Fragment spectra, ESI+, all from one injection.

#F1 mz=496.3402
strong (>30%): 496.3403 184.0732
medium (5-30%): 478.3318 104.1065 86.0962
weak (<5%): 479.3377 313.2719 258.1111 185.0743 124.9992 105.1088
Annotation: LPC 16:0, C24H50NO7P, [M+H]+; lysophosphatidylcholine by its class-specific fragments. RT = 4.8 min.
Peaks: 86.0962 C5H12N+ | 104.1065 C5H14NO+ | 124.9992 C2H6O4P+ | 184.0732 C5H15NO4P+ | 313.2719 C19H37O3+ | 478.3318 C24H49NO6P+ (loss of H2O) | 496.3403 precursor

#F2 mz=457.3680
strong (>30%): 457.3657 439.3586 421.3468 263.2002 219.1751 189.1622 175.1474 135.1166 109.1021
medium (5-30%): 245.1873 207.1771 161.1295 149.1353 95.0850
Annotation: The ion is C30H49O3+. Class: Prenol lipids. RT = 4.6 min.
Peaks: 95.0850 C7H11+ | 109.1021 C8H13+ | 135.1166 C10H15+ | 175.1474 C13H19+ | 219.1751 C15H23O+ | 263.2002 C17H27O2+ | 421.3468 C30H45O+ (loss of 2 H2O) | 439.3586 C30H47O2+ (loss of H2O) | 457.3657 precursor

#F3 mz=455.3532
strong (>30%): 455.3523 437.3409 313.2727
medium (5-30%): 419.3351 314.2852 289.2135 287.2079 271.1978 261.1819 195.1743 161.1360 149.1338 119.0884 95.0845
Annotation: The ion is C30H47O3+. RT = 4.6 min.
Peaks: 95.0845 C7H11+ | 195.1743 C13H23O+ | 313.2727 C19H37O3+ | 437.3409 C30H45O2+ (loss of H2O) | 455.3523 precursor

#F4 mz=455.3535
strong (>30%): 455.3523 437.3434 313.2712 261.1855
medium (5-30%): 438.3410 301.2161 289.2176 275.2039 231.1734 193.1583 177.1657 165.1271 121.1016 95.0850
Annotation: The ion is C30H47O3+. RT = 4.6 min.
Peaks: 95.0850 C7H11+ | 121.1016 C9H13+ | 165.1271 C11H17O+ | 193.1583 C13H21O+ | 231.1734 C16H23O+ | 261.1855 C17H25O2+ | 289.2176 C19H29O2+ | 301.2161 C20H29O2+ | 313.2712 C19H37O3+ | 437.3434 C30H45O2+ (loss of H2O) | 455.3523 precursor

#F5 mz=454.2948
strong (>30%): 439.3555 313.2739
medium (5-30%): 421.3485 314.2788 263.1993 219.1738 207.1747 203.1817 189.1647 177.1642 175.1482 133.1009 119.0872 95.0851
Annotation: Fragments are those of a lysophosphatidylethanolamine. Mass fits LPE 16:0, C21H44NO7P, as [M+H]+. RT = 4.7 min.
Peaks: 95.0851 C7H11+ | 133.1009 C10H13+ | 175.1482 C13H19+ | 177.1642 C13H21+ | 189.1647 C14H21+ | 207.1747 C14H23O+ | 219.1738 C15H23O+ | 313.2739 C19H37O3+

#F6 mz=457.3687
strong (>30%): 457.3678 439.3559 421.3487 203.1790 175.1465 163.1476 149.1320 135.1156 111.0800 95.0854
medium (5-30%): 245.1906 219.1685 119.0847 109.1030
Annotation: The ion is C30H49O3+. Class: Prenol lipids. RT = 4.7 min.
Peaks: 95.0854 C7H11+ | 111.0800 C7H11O+ | 119.0847 C9H11+ | 135.1156 C10H15+ | 149.1320 C11H17+ | 163.1476 C12H19+ | 203.1790 C15H23+ | 245.1906 C17H25O+ | 421.3487 C30H45O+ (loss of 2 H2O) | 439.3559 C30H47O2+ (loss of H2O) | 457.3678 precursor

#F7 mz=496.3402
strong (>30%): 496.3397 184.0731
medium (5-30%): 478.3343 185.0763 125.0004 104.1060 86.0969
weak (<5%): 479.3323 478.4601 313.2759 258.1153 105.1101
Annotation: lysophosphatidylcholine; LPC 16:0; C24H50NO7P; [M+H]+. The spectrum gives chain length, not branching or attachment site. RT = 4.8 min.
Peaks: 86.0969 C5H12N+ | 104.1060 C5H14NO+ | 125.0004 C2H6O4P+ | 184.0731 C5H15NO4P+ | 496.3397 precursor

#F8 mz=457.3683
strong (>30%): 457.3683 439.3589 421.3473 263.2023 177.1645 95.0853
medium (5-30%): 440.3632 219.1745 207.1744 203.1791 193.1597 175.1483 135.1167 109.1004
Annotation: C30H49O3+; most likely C30H48O3 as [M+H]+. No structure assigned. RT = 4.7 min.
Peaks: 95.0853 C7H11+ | 109.1004 C8H13+ | 135.1167 C10H15+ | 175.1483 C13H19+ | 177.1645 C13H21+ | 193.1597 C13H21O+ | 203.1791 C15H23+ | 207.1744 C14H23O+ | 219.1745 C15H23O+ | 421.3473 C30H45O+ (loss of 2 H2O) | 439.3589 C30H47O2+ (loss of H2O) | 457.3683 precursor
